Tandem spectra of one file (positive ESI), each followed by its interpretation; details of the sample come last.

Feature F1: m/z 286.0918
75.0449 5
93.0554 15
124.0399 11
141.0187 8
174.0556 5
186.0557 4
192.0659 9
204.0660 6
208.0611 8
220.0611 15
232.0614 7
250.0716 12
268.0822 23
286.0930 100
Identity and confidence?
Composition C12H16NO7+; not identified further. Observed at 93 s.
Annotated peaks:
  286.0930 = C12H16NO7+ precursor
  268.0822 = C12H14NO6+ loss of H2O
  250.0716 = C12H12NO5+ loss of 2 H2O
  232.0614 = C12H10NO4+ loss of 3 H2O
  220.0611 = C11H10NO4+ loss of CH6O3
  208.0611 = C10H10NO4+ loss of C2H6O3
  204.0660 = C11H10NO3+ loss of CH6O4
  192.0659 = C10H10NO3+ loss of C2H6O4
  186.0557 = C11H8NO2+
  174.0556 = C10H8NO2+
  141.0187 = C6H5O4+
  124.0399 = C6H6NO2+
  93.0554 = C3H9O3+
  75.0449 = C3H7O2+

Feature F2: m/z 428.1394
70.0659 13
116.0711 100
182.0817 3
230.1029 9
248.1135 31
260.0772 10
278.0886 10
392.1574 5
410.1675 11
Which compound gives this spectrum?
Ion formula probably C15H26NO13+. Observed at 97 s.
Annotated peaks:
  278.0886 = C10H16NO8+
  260.0772 = C10H14NO7+
  248.1135 = C10H18NO6+
  230.1029 = C10H16NO5+
  116.0711 = C5H10NO2+
  70.0659 = C4H8N+

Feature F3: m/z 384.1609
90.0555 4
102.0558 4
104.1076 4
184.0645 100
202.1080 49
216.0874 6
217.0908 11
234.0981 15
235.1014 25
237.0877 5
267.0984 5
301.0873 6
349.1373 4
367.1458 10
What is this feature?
Unknown. Observed at 93 s.

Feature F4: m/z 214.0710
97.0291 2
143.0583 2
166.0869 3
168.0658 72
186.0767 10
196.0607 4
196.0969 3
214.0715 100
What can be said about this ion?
Composition C9H12NO5+; not identified further. Observed at 96 s.
Annotated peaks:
  214.0715 = C9H12NO5+ precursor
  196.0607 = C9H10NO4+ loss of H2O
  186.0767 = C8H12NO4+ loss of CO
  168.0658 = C8H10NO3+ loss of CH2O2

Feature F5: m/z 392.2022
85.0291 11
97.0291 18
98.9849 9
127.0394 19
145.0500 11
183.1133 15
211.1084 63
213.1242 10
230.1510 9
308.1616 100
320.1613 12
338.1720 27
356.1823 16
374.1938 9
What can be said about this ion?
Ion formula probably C16H30N3O8+. Observed at 95 s.
Annotated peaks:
  374.1938 = C16H28N3O7+ loss of H2O
  356.1823 = C16H26N3O6+ loss of 2 H2O
  338.1720 = C16H24N3O5+ loss of 3 H2O
  320.1613 = C16H22N3O4+ loss of H8O4
  308.1616 = C15H22N3O4+ loss of CH8O4
  230.1510 = C10H20N3O3+
  213.1242 = C10H17N2O3+
  211.1084 = C10H15N2O3+
  183.1133 = C9H15N2O2+
  145.0500 = C6H9O4+
  127.0394 = C6H7O3+
  97.0291 = C5H5O2+
  85.0291 = C4H5O2+

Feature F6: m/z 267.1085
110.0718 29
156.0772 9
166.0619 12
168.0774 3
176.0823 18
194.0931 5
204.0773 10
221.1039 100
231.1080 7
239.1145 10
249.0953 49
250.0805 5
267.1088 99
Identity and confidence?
Composition C11H15N4O4+; not identified further. Likely class: Carboxylic acids and derivatives. Observed at 99 s.
Annotated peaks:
  267.1088 = C11H15N4O4+ precursor
  239.1145 = C10H15N4O3+ loss of CO
  221.1039 = C10H13N4O2+ loss of CH2O2
  204.0773 = C10H10N3O2+ loss of CH5NO2
  194.0931 = C9H12N3O2+ loss of C2H3NO2
  176.0823 = C9H10N3O+ loss of C2H5NO3
  166.0619 = C7H8N3O2+
  156.0772 = C6H10N3O2+
  110.0718 = C5H8N3+
Ranked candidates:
  O=C1CCC(C(=O)NC(Cc2cnc[nH]2)C(=O)O)N1 as [M+H]+ 6%
  Glutamylhistidine, NC(CCC(=O)O)C(=O)NC(Cc1c[nH]cn1)C(=O)O as [M+H-H2O]+ 6%
  none of these 88%

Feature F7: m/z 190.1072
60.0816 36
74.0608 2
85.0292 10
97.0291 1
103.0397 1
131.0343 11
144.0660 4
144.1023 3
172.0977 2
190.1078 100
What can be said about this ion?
Composition C8H16NO4+; not identified further. Observed at 96 s.
Annotated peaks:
  190.1078 = C8H16NO4+ precursor
  172.0977 = C8H14NO3+ loss of H2O
  144.1023 = C7H14NO2+ loss of CH2O2
  144.0660 = C6H10NO3+ loss of C2H6O
  131.0343 = C5H7O4+ loss of C3H9N
  85.0292 = C4H5O2+
  74.0608 = C3H8NO+
  60.0816 = C3H10N+

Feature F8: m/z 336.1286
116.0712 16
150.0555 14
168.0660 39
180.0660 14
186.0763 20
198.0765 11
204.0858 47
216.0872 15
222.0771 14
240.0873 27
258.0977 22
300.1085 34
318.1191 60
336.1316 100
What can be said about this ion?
Composition C13H22NO9+; not identified further. Observed at 98 s.
Annotated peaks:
  336.1316 = C13H22NO9+ precursor
  318.1191 = C13H20NO8+ loss of H2O
  300.1085 = C13H18NO7+ loss of 2 H2O
  258.0977 = C11H16NO6+ loss of C2H6O3
  240.0873 = C11H14NO5+ loss of C2H8O4
  222.0771 = C11H12NO4+
  216.0872 = C9H14NO5+
  198.0765 = C9H12NO4+
  186.0763 = C8H12NO4+
  180.0660 = C9H10NO3+
  168.0660 = C8H10NO3+
  150.0555 = C8H8NO2+
  116.0712 = C5H10NO2+

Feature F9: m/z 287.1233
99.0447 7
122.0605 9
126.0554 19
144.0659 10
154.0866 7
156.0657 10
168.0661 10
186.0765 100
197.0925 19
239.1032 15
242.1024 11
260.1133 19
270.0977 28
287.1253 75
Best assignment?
Composition C12H19N2O6+; not identified further. Likely class: Carboxylic acids and derivatives. Observed at 97 s.
Annotated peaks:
  287.1253 = C12H19N2O6+ precursor
  270.0977 = C12H16NO6+ loss of NH3
  260.1133 = C11H18NO6+ loss of HCN
  242.1024 = C11H16NO5+ loss of CH3NO
  239.1032 = C11H15N2O4+ loss of CH4O2
  197.0925 = C9H13N2O3+ loss of C3H6O3
  186.0765 = C8H12NO4+
  168.0661 = C8H10NO3+
  156.0657 = C7H10NO3+
  154.0866 = C8H12NO2+
  144.0659 = C6H10NO3+
  126.0554 = C6H8NO2+
  122.0605 = C7H8NO+
  99.0447 = C5H7O2+

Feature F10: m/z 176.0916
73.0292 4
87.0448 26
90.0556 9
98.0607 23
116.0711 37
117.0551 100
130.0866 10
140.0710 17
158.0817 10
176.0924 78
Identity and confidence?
Likely formula C7H13NO4 ([M+H]+, ion C7H14NO4+). Likely class: Carboxylic acids and derivatives. Observed at 99 s.
Annotated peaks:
  176.0924 = C7H14NO4+ precursor
  158.0817 = C7H12NO3+ loss of H2O
  140.0710 = C7H10NO2+ loss of 2 H2O
  130.0866 = C6H12NO2+ loss of CH2O2
  117.0551 = C5H9O3+ loss of C2H5NO
  116.0711 = C5H10NO2+ loss of C2H4O2
  98.0607 = C5H8NO+ loss of C2H6O3
  90.0556 = C3H8NO2+ loss of C4H6O2
  87.0448 = C4H7O2+ loss of C3H7NO2
  73.0292 = C3H5O2+
Ranked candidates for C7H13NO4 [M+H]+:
  Spermidic acid, O=C(O)CCCNCCC(=O)O 27%
  CC(CC(=O)O)NC(C)C(=O)O 11%
  none of these 62%

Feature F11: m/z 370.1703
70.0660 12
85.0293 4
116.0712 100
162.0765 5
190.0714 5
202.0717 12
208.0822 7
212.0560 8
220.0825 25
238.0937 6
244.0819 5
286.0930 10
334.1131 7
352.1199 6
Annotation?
Composition C14H28NO10+; not identified further. Observed at 96 s.
Annotated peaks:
  286.0930 = C12H16NO7+ loss of C2H12O3
  238.0937 = C8H16NO7+
  220.0825 = C8H14NO6+
  208.0822 = C7H14NO6+
  202.0717 = C8H12NO5+
  190.0714 = C7H12NO5+
  162.0765 = C6H12NO4+
  116.0712 = C5H10NO2+
  85.0293 = C4H5O2+
  70.0660 = C4H8N+

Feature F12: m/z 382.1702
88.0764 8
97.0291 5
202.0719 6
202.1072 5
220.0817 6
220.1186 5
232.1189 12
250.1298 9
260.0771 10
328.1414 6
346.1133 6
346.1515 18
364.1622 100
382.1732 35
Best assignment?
Likely formula C15H27NO10 ([M+H]+, ion C15H28NO10+). Observed at 97 s.
Annotated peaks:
  382.1732 = C15H28NO10+ precursor
  364.1622 = C15H26NO9+ loss of H2O
  346.1515 = C15H24NO8+ loss of 2 H2O
  328.1414 = C15H22NO7+ loss of 3 H2O
  250.1298 = C10H20NO6+
  232.1189 = C10H18NO5+
  220.1186 = C9H18NO5+
  220.0817 = C8H14NO6+
  202.0719 = C8H12NO5+
  97.0291 = C5H5O2+
  88.0764 = C4H10NO+

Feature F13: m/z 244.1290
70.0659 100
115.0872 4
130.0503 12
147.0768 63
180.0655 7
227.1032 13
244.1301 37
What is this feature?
Composition C10H18N3O4+; not identified further. Likely class: Carboxylic acids and derivatives. Observed at 97 s.
Annotated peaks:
  244.1301 = C10H18N3O4+ precursor
  227.1032 = C10H15N2O4+ loss of NH3
  180.0655 = C9H10NO3+ loss of CH8N2O
  147.0768 = C5H11N2O3+ loss of C5H7NO
  130.0503 = C5H8NO3+
  70.0659 = C4H8N+

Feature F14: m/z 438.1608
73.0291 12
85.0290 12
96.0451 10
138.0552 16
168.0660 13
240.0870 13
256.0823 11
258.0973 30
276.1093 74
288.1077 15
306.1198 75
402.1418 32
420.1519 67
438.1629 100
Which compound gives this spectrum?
Composition C17H28NO12+; not identified further. Observed at 93 s.
Annotated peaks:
  438.1629 = C17H28NO12+ precursor
  420.1519 = C17H26NO11+ loss of H2O
  402.1418 = C17H24NO10+ loss of 2 H2O
  306.1198 = C12H20NO8+
  276.1093 = C11H18NO7+
  256.0823 = C11H14NO6+
  240.0870 = C11H14NO5+
  168.0660 = C8H10NO3+
  138.0552 = C7H8NO2+
  96.0451 = C5H6NO+
  85.0290 = C4H5O2+
  73.0291 = C3H5O2+

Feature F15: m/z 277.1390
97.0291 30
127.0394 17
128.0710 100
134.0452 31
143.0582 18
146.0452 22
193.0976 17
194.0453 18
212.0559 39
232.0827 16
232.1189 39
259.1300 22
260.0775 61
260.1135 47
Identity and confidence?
Composition C11H21N2O6+; not identified further. This ion alone may not settle the call. Observed at 95 s.
Annotated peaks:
  260.1135 = C11H18NO6+ loss of NH3
  259.1300 = C11H19N2O5+ loss of H2O
  232.1189 = C10H18NO5+ loss of CH3NO
  232.0827 = C9H14NO6+ loss of C2H7N
  193.0976 = C10H13N2O2+ loss of CH8O4
  146.0452 = C5H8NO4+
  134.0452 = C4H8NO4+
  128.0710 = C6H10NO2+
  127.0394 = C6H7O3+
  97.0291 = C5H5O2+

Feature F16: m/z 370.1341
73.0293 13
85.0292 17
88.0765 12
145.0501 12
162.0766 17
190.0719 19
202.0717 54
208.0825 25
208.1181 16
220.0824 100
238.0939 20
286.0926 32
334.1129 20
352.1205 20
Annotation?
Likely formula C13H23NO11 ([M+H]+, ion C13H24NO11+). Observed at 92 s.
Annotated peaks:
  286.0926 = C12H16NO7+ loss of CH8O4
  238.0939 = C8H16NO7+
  220.0824 = C8H14NO6+
  208.1181 = C8H18NO5+
  208.0825 = C7H14NO6+
  202.0717 = C8H12NO5+
  190.0719 = C7H12NO5+
  162.0766 = C6H12NO4+
  145.0501 = C6H9O4+
  88.0765 = C4H10NO+
  85.0292 = C4H5O2+
  73.0293 = C3H5O2+

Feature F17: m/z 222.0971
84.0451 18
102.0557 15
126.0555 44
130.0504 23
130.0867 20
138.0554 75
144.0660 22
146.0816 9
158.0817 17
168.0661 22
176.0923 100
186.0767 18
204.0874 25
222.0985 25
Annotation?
Likely formula C8H15NO6 ([M+H]+, ion C8H16NO6+). Observed at 95 s.
Annotated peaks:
  222.0985 = C8H16NO6+ precursor
  204.0874 = C8H14NO5+ loss of H2O
  186.0767 = C8H12NO4+ loss of 2 H2O
  176.0923 = C7H14NO4+ loss of CH2O2
  168.0661 = C8H10NO3+ loss of 3 H2O
  158.0817 = C7H12NO3+ loss of CH2O2 + H2O
  146.0816 = C6H12NO3+ loss of C2H4O3
  144.0660 = C6H10NO3+ loss of C2H6O3
  138.0554 = C7H8NO2+ loss of CH8O4
  130.0867 = C6H12NO2+ loss of C2H4O4
  130.0504 = C5H8NO3+ loss of C3H8O3
  126.0555 = C6H8NO2+ loss of C2H8O4
  102.0557 = C4H8NO2+
  84.0451 = C4H6NO+

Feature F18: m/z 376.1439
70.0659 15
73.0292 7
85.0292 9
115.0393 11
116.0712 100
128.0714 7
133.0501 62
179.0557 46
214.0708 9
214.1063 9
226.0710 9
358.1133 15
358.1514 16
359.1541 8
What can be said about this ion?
Composition C12H26NO12+; not identified further. Observed at 96 s.
Annotated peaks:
  226.0710 = C10H12NO5+
  179.0557 = C6H11O6+
  133.0501 = C5H9O4+
  115.0393 = C5H7O3+
  85.0292 = C4H5O2+
  73.0292 = C3H5O2+

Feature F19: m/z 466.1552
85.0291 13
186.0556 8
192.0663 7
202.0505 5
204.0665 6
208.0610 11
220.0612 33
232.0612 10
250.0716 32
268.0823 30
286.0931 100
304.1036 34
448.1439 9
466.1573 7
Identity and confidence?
Composition C18H28NO13+; not identified further. Likely class: Organooxygen compounds. Observed at 94 s.
Annotated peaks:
  466.1573 = C18H28NO13+ precursor
  304.1036 = C12H18NO8+
  286.0931 = C12H16NO7+
  268.0823 = C12H14NO6+
  250.0716 = C12H12NO5+
  232.0612 = C12H10NO4+
  220.0612 = C11H10NO4+
  208.0610 = C10H10NO4+
  204.0665 = C11H10NO3+
  202.0505 = C11H8NO3+
  192.0663 = C10H10NO3+
  186.0556 = C11H8NO2+
  85.0291 = C4H5O2+

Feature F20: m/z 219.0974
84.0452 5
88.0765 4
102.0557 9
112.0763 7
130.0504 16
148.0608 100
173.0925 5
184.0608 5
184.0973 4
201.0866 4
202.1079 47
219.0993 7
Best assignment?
Likely formula C8H14N2O5 ([M+H]+, ion C8H15N2O5+). Observed at 97 s.
Annotated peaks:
  219.0993 = C8H15N2O5+ precursor
  184.0608 = C8H10NO4+ loss of H2O + NH3
  173.0925 = C7H13N2O3+ loss of CH2O2
  148.0608 = C5H10NO4+ loss of C3H5NO
  130.0504 = C5H8NO3+ loss of C3H7NO2
  112.0763 = C6H10NO+
  102.0557 = C4H8NO2+
  84.0452 = C4H6NO+
Ranked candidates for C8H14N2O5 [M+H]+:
  Alanine glutamate, CC(N)C(=O)NC(CCC(=O)O)C(=O)O 11%
  none of these 89%

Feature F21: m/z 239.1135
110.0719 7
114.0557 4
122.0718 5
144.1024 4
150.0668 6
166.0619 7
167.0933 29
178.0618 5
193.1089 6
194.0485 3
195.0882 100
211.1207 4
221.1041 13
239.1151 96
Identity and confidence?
Likely formula C10H14N4O3 ([M+H]+, ion C10H15N4O3+). Observed at 93 s.
Annotated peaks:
  239.1151 = C10H15N4O3+ precursor
  221.1041 = C10H13N4O2+ loss of H2O
  211.1207 = C9H15N4O2+ loss of CO
  195.0882 = C8H11N4O2+ loss of C2H4O
  193.1089 = C9H13N4O+ loss of CH2O2
  178.0618 = C8H8N3O2+ loss of C2H7NO
  167.0933 = C7H11N4O+ loss of C3H4O2
  166.0619 = C7H8N3O2+ loss of C3H7NO
  150.0668 = C7H8N3O+ loss of C3H7NO2
  144.1024 = C7H14NO2+ loss of C3HN3O
  122.0718 = C6H8N3+
  114.0557 = C5H8NO2+
  110.0719 = C5H8N3+
Ranked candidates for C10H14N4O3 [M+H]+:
  CC(O)C1NC(=O)C(Cc2cnc[nH]2)NC1=O (in silico) 16%
  none of these 84%

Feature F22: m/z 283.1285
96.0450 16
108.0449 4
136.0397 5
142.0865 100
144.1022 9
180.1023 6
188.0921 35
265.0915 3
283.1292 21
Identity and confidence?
Ion formula probably C13H19N2O5+. Observed at 99 s.
Annotated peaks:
  283.1292 = C13H19N2O5+ precursor
  188.0921 = C8H14NO4+ loss of C5H5NO
  180.1023 = C10H14NO2+
  144.1022 = C7H14NO2+
  142.0865 = C7H12NO2+
  136.0397 = C7H6NO2+
  108.0449 = C6H6NO+
  96.0450 = C5H6NO+

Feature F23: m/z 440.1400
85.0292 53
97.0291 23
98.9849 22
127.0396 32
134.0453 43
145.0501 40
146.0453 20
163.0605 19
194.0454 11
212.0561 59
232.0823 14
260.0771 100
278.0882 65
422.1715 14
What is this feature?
Composition C16H26NO13+; not identified further. This ion alone may not settle the call. Observed at 92 s.
Annotated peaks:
  278.0882 = C10H16NO8+
  260.0771 = C10H14NO7+
  232.0823 = C9H14NO6+
  212.0561 = C9H10NO5+
  194.0454 = C9H8NO4+
  163.0605 = C6H11O5+
  146.0453 = C5H8NO4+
  145.0501 = C6H9O4+
  134.0453 = C4H8NO4+
  127.0396 = C6H7O3+
  97.0291 = C5H5O2+
  85.0292 = C4H5O2+

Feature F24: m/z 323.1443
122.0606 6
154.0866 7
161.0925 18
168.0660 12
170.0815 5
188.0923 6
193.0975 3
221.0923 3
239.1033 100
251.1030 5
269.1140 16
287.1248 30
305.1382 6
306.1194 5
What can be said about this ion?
Likely formula C12H22N2O8 ([M+H]+, ion C12H23N2O8+). Observed at 98 s.
Annotated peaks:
  306.1194 = C12H20NO8+ loss of NH3
  287.1248 = C12H19N2O6+ loss of 2 H2O
  269.1140 = C12H17N2O5+ loss of 3 H2O
  251.1030 = C12H15N2O4+ loss of H8O4
  239.1033 = C11H15N2O4+ loss of CH8O4
  188.0923 = C8H14NO4+
  170.0815 = C8H12NO3+
  168.0660 = C8H10NO3+
  161.0925 = C6H13N2O3+
  154.0866 = C8H12NO2+
  122.0606 = C7H8NO+

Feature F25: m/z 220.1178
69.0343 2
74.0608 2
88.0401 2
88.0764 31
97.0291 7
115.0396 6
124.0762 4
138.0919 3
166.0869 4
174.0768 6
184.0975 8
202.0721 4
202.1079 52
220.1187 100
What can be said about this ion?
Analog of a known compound (CCNC(C=O)C(O)C(O)C(O)CO); mass difference +12.0000, +C. So [M+H]+ of C9H17NO5. The link is tentative. Observed at 93 s.
Annotated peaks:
  220.1187 = C9H18NO5+ precursor
  202.1079 = C9H16NO4+ loss of H2O
  184.0975 = C9H14NO3+ loss of 2 H2O
  166.0869 = C9H12NO2+ loss of 3 H2O
  138.0919 = C8H12NO+ loss of CH6O4
  124.0762 = C7H10NO+ loss of C2H8O4
  97.0291 = C5H5O2+
  88.0764 = C4H10NO+

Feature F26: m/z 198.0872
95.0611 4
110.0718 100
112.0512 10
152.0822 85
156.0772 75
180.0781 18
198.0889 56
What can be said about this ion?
[M+H]+, C8H11N3O3, C(c1cnc[nH]1)C(NC(C)=O)C(=O)O, N-Acetylhistidine [level 2]. (Organic acids and derivatives / Carboxylic acids and derivatives). Observed at 98 s.
Annotated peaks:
  198.0889 = C8H12N3O3+ precursor
  180.0781 = C8H10N3O2+ loss of H2O
  156.0772 = C6H10N3O2+ loss of C2H2O
  152.0822 = C7H10N3O+ loss of CH2O2
  110.0718 = C5H8N3+ histidine immonium
  95.0611 = C5H7N2+

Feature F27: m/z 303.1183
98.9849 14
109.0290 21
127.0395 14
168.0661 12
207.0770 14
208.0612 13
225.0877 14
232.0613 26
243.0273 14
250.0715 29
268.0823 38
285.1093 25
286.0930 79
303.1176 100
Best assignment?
No confident match or formula. Observed at 96 s.

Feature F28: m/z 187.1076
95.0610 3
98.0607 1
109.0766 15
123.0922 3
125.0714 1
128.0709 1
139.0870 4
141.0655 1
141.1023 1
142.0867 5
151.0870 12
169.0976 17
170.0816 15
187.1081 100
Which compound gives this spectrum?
Likely formula C8H14N2O3 ([M+H]+, ion C8H15N2O3+). Observed at 97 s.
Annotated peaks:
  187.1081 = C8H15N2O3+ precursor
  170.0816 = C8H12NO3+ loss of NH3
  169.0976 = C8H13N2O2+ loss of H2O
  151.0870 = C8H11N2O+ loss of 2 H2O
  142.0867 = C7H12NO2+ loss of CH3NO
  141.1023 = C7H13N2O+ loss of CH2O2
  141.0655 = C6H9N2O2+ loss of C2H6O
  139.0870 = C7H11N2O+ loss of CH4O2
  128.0709 = C6H10NO2+ loss of C2H5NO
  125.0714 = C6H9N2O+ loss of C2H6O2
  123.0922 = C7H11N2+ loss of CH2O2 + H2O
  109.0766 = C6H9N2+ loss of C2H6O3
  98.0607 = C5H8NO+ loss of C3H7NO2
  95.0610 = C5H7N2+ loss of C3H8O3

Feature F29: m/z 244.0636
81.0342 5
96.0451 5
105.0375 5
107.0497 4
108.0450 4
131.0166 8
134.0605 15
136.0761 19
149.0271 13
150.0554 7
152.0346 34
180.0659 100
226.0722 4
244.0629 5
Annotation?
Composition C10H14NO4S+; not identified further. Observed at 92 s.
Annotated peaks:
  244.0629 = C10H14NO4S+ precursor
  180.0659 = C9H10NO3+ loss of CH4OS
  152.0346 = C7H6NO3+ loss of C3H8OS
  150.0554 = C8H8NO2+ loss of C2H6O2S
  149.0271 = C5H9O3S+ loss of C5H5NO
  136.0761 = C8H10NO+
  134.0605 = C8H8NO+
  131.0166 = C5H7O2S+
  108.0450 = C6H6NO+
  105.0375 = C4H9OS+
  96.0451 = C5H6NO+
  81.0342 = C5H5O+

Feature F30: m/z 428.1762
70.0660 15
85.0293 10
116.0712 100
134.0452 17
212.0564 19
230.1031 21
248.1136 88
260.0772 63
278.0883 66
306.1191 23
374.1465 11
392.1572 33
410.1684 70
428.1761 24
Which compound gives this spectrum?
Likely formula C16H29NO12 ([M+H]+, ion C16H30NO12+). Observed at 93 s.
Annotated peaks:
  428.1761 = C16H30NO12+ precursor
  410.1684 = C16H28NO11+ loss of H2O
  392.1572 = C16H26NO10+ loss of 2 H2O
  374.1465 = C16H24NO9+ loss of 3 H2O
  306.1191 = C12H20NO8+
  278.0883 = C10H16NO8+
  248.1136 = C10H18NO6+
  230.1031 = C10H16NO5+
  212.0564 = C9H10NO5+
  134.0452 = C4H8NO4+
  116.0712 = C5H10NO2+
  85.0293 = C4H5O2+
  70.0660 = C4H8N+

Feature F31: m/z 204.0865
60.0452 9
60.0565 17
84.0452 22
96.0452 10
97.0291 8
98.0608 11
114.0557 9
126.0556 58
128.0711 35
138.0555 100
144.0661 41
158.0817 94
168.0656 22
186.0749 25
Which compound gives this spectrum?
Composition C8H14NO5+; not identified further. Observed at 93 s.
Annotated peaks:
  168.0656 = C8H10NO3+ loss of 2 H2O
  158.0817 = C7H12NO3+ loss of CH2O2
  144.0661 = C6H10NO3+ loss of C2H4O2
  138.0555 = C7H8NO2+ loss of CH6O3
  128.0711 = C6H10NO2+ loss of C2H4O3
  126.0556 = C6H8NO2+ loss of C2H6O3
  114.0557 = C5H8NO2+ loss of C3H6O3
  98.0608 = C5H8NO+
  97.0291 = C5H5O2+
  96.0452 = C5H6NO+
  84.0452 = C4H6NO+
  60.0452 = C2H6NO+

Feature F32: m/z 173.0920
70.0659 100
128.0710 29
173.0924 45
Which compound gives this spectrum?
Composition C7H13N2O3+; not identified further. Likely class: Carboxylic acids and derivatives. Observed at 100 s.
Annotated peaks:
  173.0924 = C7H13N2O3+ precursor
  128.0710 = C6H10NO2+ loss of CH3NO
  70.0659 = C4H8N+

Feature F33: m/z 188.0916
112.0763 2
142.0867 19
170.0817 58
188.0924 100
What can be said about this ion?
Composition C8H14NO4+; not identified further. Observed at 97 s.
Annotated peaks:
  188.0924 = C8H14NO4+ precursor
  170.0817 = C8H12NO3+ loss of H2O
  142.0867 = C7H12NO2+ loss of CH2O2

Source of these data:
Source given for the study: cereal vinegar sediment (food)
Acquired on: Q Exactive HF-X
Preparation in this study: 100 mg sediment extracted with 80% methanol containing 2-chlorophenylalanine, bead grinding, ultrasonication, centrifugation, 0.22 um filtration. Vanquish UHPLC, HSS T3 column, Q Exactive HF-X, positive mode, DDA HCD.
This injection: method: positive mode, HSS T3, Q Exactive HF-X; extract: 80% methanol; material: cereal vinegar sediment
Project: LC-MS raw data for cereal vinegar sediments
